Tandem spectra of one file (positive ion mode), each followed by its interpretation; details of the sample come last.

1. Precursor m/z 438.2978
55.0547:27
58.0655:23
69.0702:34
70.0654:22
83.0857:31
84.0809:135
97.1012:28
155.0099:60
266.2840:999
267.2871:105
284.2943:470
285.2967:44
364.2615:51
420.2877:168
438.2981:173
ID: [M+H]+ of LPE O-16:1, C21H44NO6P; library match, given at the level the spectrum supports. Double-bond position and branching are not determined. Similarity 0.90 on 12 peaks. Retention time: 381 s.
Peaks:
  83.0857 C6H11+
  84.0809 C5H10N+
  97.1012 C7H13+
  155.0099 C3H8O5P+
  266.2840 C18H36N+
  284.2943 C18H38NO+
  364.2615 C18H39NO4P+ (C3H6O2 lost)
  420.2877 C21H43NO5P+ (H2O lost)
  438.2981 C21H45NO6P+ precursor

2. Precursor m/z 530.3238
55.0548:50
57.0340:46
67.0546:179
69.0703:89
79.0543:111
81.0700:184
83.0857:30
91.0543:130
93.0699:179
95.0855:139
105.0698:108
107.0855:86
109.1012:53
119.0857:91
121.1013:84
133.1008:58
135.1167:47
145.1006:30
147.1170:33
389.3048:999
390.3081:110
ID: Lipid: LPE 22:4 (C27H48NO7P, [M+H]+). Double-bond position and branching are not determined. Retention time: 381 s.
Peaks:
  55.0548 C4H7+
  57.0340 C3H5O+
  67.0546 C5H7+
  69.0703 C5H9+
  79.0543 C6H7+
  81.0700 C6H9+
  91.0543 C7H7+
  93.0699 C7H9+
  95.0855 C7H11+
  105.0698 C8H9+
  107.0855 C8H11+
  109.1012 C8H13+
  119.0857 C9H11+
  121.1013 C9H13+
  133.1008 C10H13+
  135.1167 C10H15+
  389.3048 C25H41O3+

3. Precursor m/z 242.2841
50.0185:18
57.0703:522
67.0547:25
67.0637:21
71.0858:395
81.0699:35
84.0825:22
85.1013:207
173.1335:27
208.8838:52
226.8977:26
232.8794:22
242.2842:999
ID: Composition C16H36N+; not identified further. Class: Organonitrogen compounds. (p = 1.00). Retention time: 381 s.
Peaks:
  57.0703 C4H9+
  71.0858 C5H11+
  85.1013 C6H13+
  242.2842 C16H36N+ precursor

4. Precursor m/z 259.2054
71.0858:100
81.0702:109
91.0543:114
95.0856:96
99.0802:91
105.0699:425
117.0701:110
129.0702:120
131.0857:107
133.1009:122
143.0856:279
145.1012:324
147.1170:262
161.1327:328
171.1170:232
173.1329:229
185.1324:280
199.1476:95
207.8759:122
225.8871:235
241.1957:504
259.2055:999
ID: Composition C18H27O+; not identified further. (p = 1.00). Retention time: 382 s.
Peaks:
  71.0858 C5H11+
  81.0702 C6H9+
  91.0543 C7H7+
  95.0856 C7H11+
  99.0802 C6H11O+
  105.0699 C8H9+
  117.0701 C9H9+
  129.0702 C10H9+
  131.0857 C10H11+
  133.1009 C10H13+
  143.0856 C11H11+
  145.1012 C11H13+
  147.1170 C11H15+
  161.1327 C12H17+ (C6H10O lost)
  171.1170 C13H15+ (C5H12O lost)
  173.1329 C13H17+ (C5H10O lost)
  185.1324 C14H17+ (C4H10O lost)
  199.1476 C15H19+ (C3H8O lost)
  241.1957 C18H25+ (H2O lost)
  259.2055 C18H27O+ precursor

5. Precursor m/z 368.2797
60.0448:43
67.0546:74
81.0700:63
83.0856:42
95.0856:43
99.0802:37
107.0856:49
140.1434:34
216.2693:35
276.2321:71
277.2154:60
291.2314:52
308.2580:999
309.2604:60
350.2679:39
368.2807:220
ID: Composition C21H38NO4+; not identified further. (p = 1.00). Retention time: 383 s.
Peaks:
  60.0448 C2H6NO+
  67.0546 C5H7+
  81.0700 C6H9+
  83.0856 C6H11+
  95.0856 C7H11+
  107.0856 C8H11+
  276.2321 C18H30NO+ (C3H8O3 lost)
  277.2154 C18H29O2+ (C3H9NO2 lost)
  291.2314 C19H31O2+ (C2H7NO2 lost)
  308.2580 C19H34NO2+ (C2H4O2 lost)
  368.2807 C21H38NO4+ precursor

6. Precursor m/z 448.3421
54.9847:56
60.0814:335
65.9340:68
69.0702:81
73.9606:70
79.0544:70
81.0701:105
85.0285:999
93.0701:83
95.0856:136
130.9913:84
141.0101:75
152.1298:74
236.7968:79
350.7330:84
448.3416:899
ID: C27H45NO4, [M+H]+: CAR 20:4 or an isomer (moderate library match). Compound class: acylcarnitine. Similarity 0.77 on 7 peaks. Retention time: 383 s.
Peaks:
  60.0814 C3H10N+
  69.0702 C5H9+
  79.0544 C6H7+
  81.0701 C6H9+
  85.0285 C4H5O2+
  93.0701 C7H9+
  95.0856 C7H11+
  448.3416 C27H46NO4+ precursor

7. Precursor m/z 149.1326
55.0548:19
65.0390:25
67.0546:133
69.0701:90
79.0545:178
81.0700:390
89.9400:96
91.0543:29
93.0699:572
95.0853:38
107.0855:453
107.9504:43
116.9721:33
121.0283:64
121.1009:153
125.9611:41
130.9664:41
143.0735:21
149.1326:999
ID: Composition C11H17+; not identified further. (p = 1.00). Retention time: 386 s.
Peaks:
  65.0390 C5H5+ (C6H12 lost)
  67.0546 C5H7+ (C6H10 lost)
  69.0701 C5H9+ (C6H8 lost)
  79.0545 C6H7+ (C5H10 lost)
  81.0700 C6H9+ (C5H8 lost)
  91.0543 C7H7+ (C4H10 lost)
  93.0699 C7H9+ (C4H8 lost)
  95.0853 C7H11+ (C4H6 lost)
  107.0855 C8H11+ (C3H6 lost)
  121.1009 C9H13+ (C2H4 lost)
  149.1326 C11H17+ precursor

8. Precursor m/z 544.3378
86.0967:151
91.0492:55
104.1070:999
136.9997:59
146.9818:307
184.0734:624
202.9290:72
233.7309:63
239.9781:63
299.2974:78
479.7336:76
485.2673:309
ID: C26H52NNaO7P+; most likely C26H52NO7P as [M+Na]+. No structure assigned. Class: Glycerophospholipids. (p = 0.95). Retention time: 387 s.
Peaks:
  86.0967 C5H12N+
  104.1070 C5H14NO+
  146.9818 C2H5NaO4P+

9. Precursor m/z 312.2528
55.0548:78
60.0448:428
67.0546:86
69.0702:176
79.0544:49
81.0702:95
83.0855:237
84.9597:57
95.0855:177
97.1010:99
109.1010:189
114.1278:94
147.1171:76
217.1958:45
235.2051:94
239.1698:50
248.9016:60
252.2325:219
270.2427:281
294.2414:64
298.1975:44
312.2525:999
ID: Composition C18H34NO3+; not identified further. (p = 0.99). Retention time: 388 s.
Peaks:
  55.0548 C4H7+
  60.0448 C2H6NO+
  67.0546 C5H7+
  69.0702 C5H9+
  79.0544 C6H7+
  81.0702 C6H9+
  83.0855 C6H11+
  95.0855 C7H11+
  97.1010 C7H13+
  109.1010 C8H13+
  114.1278 C7H16N+
  147.1171 C11H15+
  217.1958 C16H25+ (C2H9NO3 lost)
  235.2051 C16H27O+ (C2H7NO2 lost)
  252.2325 C16H30NO+ (C2H4O2 lost)
  270.2427 C16H32NO2+ (C2H2O lost)
  312.2525 C18H34NO3+ precursor

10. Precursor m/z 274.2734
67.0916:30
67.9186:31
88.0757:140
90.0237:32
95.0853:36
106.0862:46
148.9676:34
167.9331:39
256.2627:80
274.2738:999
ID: C16H36NO2+; most likely C16H35NO2 as [M+H]+. No structure assigned. (p = 0.95). Retention time: 388 s.
Chance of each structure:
  Lauryldiethanolamine, CCCCCCCCCCCCN(CCO)CCO as [M+H]+, p=0.46
  Palmitic acid, CCCCCCCCCCCCCCCC(=O)O as [M+NH4]+, p=0.14
  something else, p=0.40
Peaks:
  88.0757 C4H10NO+
  95.0853 C7H11+
  106.0862 C4H12NO2+
  256.2627 C16H34NO+ (H2O lost)
  274.2738 C16H36NO2+ precursor

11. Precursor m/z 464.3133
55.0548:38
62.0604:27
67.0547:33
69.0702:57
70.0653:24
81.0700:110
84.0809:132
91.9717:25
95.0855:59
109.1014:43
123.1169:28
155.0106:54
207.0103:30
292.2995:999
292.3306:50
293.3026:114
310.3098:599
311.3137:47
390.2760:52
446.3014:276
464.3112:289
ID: C23H47NO6P+; most likely C23H46NO6P as [M+H]+. No structure assigned. Class: Glycerophospholipids. (p = 0.97). Retention time: 389 s.
Chance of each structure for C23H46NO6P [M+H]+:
  CCCCCC=CCC=CCCCCCCCCNCCOP(=O)(O)OCC(O)CO (in silico), p=0.13
  something else, p=0.87
Peaks:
  69.0702 C5H9+
  81.0700 C6H9+
  84.0809 C5H10N+
  95.0855 C7H11+
  109.1014 C8H13+
  155.0106 C3H8O5P+
  292.2995 C20H38N+
  310.3098 C20H40NO+
  390.2760 C20H41NO4P+ (C3H6O2 lost)
  446.3014 C23H45NO5P+ (H2O lost)
  464.3112 C23H47NO6P+ precursor

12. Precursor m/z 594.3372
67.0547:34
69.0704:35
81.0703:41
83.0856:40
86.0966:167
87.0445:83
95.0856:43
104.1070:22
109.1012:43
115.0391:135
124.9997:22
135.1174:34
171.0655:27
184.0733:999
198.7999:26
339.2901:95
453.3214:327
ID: Composition C28H53NO10P+; not identified further. (p = 0.98). Retention time: 390 s.
Peaks:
  81.0703 C6H9+
  83.0856 C6H11+
  86.0966 C5H12N+
  87.0445 C4H7O2+
  95.0856 C7H11+
  109.1012 C8H13+
  115.0391 C5H7O3+
  184.0733 C5H15NO4P+
  339.2901 C21H39O3+
  453.3214 C26H45O6+

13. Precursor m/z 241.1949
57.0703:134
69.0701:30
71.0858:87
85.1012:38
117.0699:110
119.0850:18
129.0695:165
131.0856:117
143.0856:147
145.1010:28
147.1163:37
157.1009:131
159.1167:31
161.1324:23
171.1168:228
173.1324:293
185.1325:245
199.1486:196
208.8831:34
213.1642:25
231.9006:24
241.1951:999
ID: Composition C18H25+; not identified further. (p = 0.99). Retention time: 391 s.
Peaks:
  57.0703 C4H9+
  69.0701 C5H9+
  71.0858 C5H11+
  85.1012 C6H13+
  117.0699 C9H9+
  119.0850 C9H11+
  129.0695 C10H9+
  131.0856 C10H11+
  143.0856 C11H11+ (C7H14 lost)
  145.1010 C11H13+ (C7H12 lost)
  147.1163 C11H15+ (C7H10 lost)
  157.1009 C12H13+ (C6H12 lost)
  159.1167 C12H15+ (C6H10 lost)
  161.1324 C12H17+ (C6H8 lost)
  171.1168 C13H15+ (C5H10 lost)
  173.1324 C13H17+ (C5H8 lost)
  185.1325 C14H17+ (C4H8 lost)
  199.1486 C15H19+ (C3H6 lost)
  213.1642 C16H21+ (C2H4 lost)
  241.1951 C18H25+ precursor

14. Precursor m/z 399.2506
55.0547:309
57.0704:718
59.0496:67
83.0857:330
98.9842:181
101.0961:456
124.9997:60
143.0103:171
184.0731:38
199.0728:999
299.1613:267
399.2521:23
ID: C18H39O7P, seen as [M+H]+; assigned to Tri(butoxyethyl)phosphate, CCCCOCCOP(=O)(OCCOCCCC)OCCOCCCC. (p = 0.97). Retention time: 393 s.
Chance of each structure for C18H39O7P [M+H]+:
  Tri(butoxyethyl)phosphate, CCCCOCCOP(=O)(OCCOCCCC)OCCOCCCC, p=0.97
  something else, p=0.03
Peaks:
  55.0547 C4H7+
  57.0704 C4H9+ (piece *CCCC)
  59.0496 C3H7O+
  83.0857 C6H11+
  98.9842 H4O4P+
  101.0961 C6H13O+ (piece *CCOCCCC)
  124.9997 C2H6O4P+
  143.0103 C2H8O5P+
  199.0728 C6H16O5P+
  299.1613 C12H28O6P+ (piece *OP(=O)(OCCOCCCC)OCCOCCCC)
  399.2521 C18H40O7P+ precursor

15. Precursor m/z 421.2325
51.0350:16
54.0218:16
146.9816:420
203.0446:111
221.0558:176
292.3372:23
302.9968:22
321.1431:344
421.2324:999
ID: C18H39NaO7P+; most likely C18H39O7P as [M+Na]+. No structure assigned. (p = 1.00). Retention time: 393 s.
Chance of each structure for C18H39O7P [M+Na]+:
  Tri(butoxyethyl)phosphate, CCCCOCCOP(=O)(OCCOCCCC)OCCOCCCC, p=0.17
  something else, p=0.83
Peaks:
  146.9816 C2H5NaO4P+
  203.0446 C6H13NaO4P+
  221.0558 C6H15NaO5P+
  321.1431 C12H27NaO6P+
  421.2324 C18H39NaO7P+ precursor

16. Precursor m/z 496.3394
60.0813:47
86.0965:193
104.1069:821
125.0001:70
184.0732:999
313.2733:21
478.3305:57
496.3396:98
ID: lysophosphatidylcholine; LPC 16:0; C24H50NO7P; [M+H]+. Retention time: 395 s.
Peaks:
  60.0813 C3H10N+
  86.0965 C5H12N+
  104.1069 C5H14NO+
  125.0001 C2H6O4P+
  184.0732 C5H15NO4P+
  478.3305 C24H49NO6P+ (H2O lost)
  496.3396 C24H51NO7P+ precursor

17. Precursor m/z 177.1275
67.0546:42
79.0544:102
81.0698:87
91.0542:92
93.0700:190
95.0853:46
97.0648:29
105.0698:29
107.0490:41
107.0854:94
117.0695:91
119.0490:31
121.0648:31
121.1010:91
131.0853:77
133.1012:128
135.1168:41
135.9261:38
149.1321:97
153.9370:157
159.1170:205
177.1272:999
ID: Composition C12H17O+; not identified further. (p = 1.00). Retention time: 397 s.
Peaks:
  67.0546 C5H7+
  79.0544 C6H7+ (C6H10O lost)
  81.0698 C6H9+ (C6H8O lost)
  91.0542 C7H7+ (C5H10O lost)
  93.0700 C7H9+ (C5H8O lost)
  95.0853 C7H11+ (C5H6O lost)
  97.0648 C6H9O+ (C6H8 lost)
  105.0698 C8H9+ (C4H8O lost)
  107.0490 C7H7O+ (C5H10 lost)
  107.0854 C8H11+ (C4H6O lost)
  117.0695 C9H9+ (C3H8O lost)
  119.0490 C8H7O+ (C4H10 lost)
  121.0648 C8H9O+ (C4H8 lost)
  121.1010 C9H13+ (C3H4O lost)
  131.0853 C10H11+ (C2H6O lost)
  133.1012 C10H13+ (C2H4O lost)
  135.1168 C10H15+ (C2H2O lost)
  149.1321 C11H17+ (CO lost)
  159.1170 C12H15+ (H2O lost)
  177.1272 C12H17O+ precursor

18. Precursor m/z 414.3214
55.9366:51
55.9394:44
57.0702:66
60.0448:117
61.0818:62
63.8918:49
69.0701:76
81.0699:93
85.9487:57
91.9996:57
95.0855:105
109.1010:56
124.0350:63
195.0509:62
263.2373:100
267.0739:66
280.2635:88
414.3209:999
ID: Composition C23H44NO5+; not identified further. (p = 0.91). Retention time: 399 s.
Chance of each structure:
  Pimilprost, CCCCC(C)CC(O)C=CC1C(O)CC2CC(CCOCC(=O)OC)CC21 as [M+NH4]+, p=0.10
  [2-acetamido-2-(acetyloxymethyl)hexadecyl] acetate, CCCCCCCCCCCCCCC(COC(C)=O)(COC(C)=O)NC(C)=O as [M+H]+, p=0.03
  something else, p=0.87
Peaks:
  57.0702 C4H9+
  60.0448 C2H6NO+
  69.0701 C5H9+
  81.0699 C6H9+
  95.0855 C7H11+
  109.1010 C8H13+
  263.2373 C18H31O+
  280.2635 C18H34NO+
  414.3209 C23H44NO5+ precursor

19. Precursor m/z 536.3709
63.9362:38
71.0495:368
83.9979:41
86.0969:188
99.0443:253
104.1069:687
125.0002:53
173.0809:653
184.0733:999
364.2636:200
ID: Level 3: LPC 19:1 | C27H54NO7P | [M+H]+. The chain is known only by its carbons and double bonds. Retention time: 400 s.
Peaks:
  71.0495 C4H7O+
  86.0969 C5H12N+
  99.0443 C5H7O2+
  104.1069 C5H14NO+
  125.0002 C2H6O4P+
  173.0809 C8H13O4+
  184.0733 C5H15NO4P+

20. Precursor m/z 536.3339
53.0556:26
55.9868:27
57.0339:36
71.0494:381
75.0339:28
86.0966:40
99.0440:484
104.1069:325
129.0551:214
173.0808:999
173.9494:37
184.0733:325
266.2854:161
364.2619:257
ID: Composition C26H51NO8P+; not identified further. Class: Glycerophospholipids. (p = 0.98). Retention time: 401 s.
Peaks:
  71.0494 C4H7O+
  99.0440 C5H7O2+
  104.1069 C5H14NO+
  129.0551 C6H9O3+
  173.0808 C8H13O4+
  184.0733 C5H15NO4P+
  364.2619 C18H39NO4P+

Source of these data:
Species: Mus musculus
MS platform: Q Exactive
Preparation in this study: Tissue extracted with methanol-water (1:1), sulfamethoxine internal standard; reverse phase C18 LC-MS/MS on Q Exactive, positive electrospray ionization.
Sex: female
Extract: methanol-water (1:1)
Method: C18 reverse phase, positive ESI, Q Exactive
Material: adrenal gland
Study: ABX 3D Mouse Plates 17-21
Keywords: Antibiotics, mouse models
Repository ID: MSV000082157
